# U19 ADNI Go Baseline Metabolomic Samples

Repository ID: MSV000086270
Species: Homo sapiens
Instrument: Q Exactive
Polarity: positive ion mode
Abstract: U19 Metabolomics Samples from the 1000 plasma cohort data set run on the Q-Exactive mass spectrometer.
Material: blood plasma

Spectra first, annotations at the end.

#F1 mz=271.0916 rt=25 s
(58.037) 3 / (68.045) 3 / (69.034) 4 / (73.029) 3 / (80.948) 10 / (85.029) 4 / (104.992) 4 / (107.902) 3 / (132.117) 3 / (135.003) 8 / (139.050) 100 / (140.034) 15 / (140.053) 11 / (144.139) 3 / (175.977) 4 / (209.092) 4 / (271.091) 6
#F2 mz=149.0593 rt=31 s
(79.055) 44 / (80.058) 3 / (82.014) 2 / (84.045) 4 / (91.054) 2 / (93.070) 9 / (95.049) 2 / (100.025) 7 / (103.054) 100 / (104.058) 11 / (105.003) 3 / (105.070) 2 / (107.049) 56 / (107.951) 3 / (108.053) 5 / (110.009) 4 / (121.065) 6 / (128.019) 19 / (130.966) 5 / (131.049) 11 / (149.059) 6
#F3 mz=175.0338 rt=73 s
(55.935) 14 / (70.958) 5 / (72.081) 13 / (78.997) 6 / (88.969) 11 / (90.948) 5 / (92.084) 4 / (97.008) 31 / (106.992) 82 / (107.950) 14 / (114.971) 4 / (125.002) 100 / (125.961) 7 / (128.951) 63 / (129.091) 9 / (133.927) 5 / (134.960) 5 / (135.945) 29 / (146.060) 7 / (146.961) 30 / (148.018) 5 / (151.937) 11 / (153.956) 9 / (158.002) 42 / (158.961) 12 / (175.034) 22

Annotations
F1 (271.0916): Likely formula C11H14N2O6 ([M+H]+, ion C11H15N2O6+).
Structure candidates for C11H14N2O6 [M+H]+, most likely first: 1 Beta-ribofuranosylpyridin-4-one 3-carboxamide, NC(=O)c1cn(C2OC(CO)C(O)C2O)ccc1=O, p=0.09; NC(=O)c1cccn(C2OC(CO)C(O)C2O)c1=O, p=0.07; not listed, p=0.84
F2 (149.0593): Fragment formulas: 131.049 C9H7O+, 121.065 C8H9O+, 107.049 C7H7O+, 103.054 C8H7+, 93.070 C7H9+, 79.055 C6H7+. Ion formula C9H9O2+; adduct and structure open. Estimated probability 1.00.
F3 (175.0338): No confident match or formula.
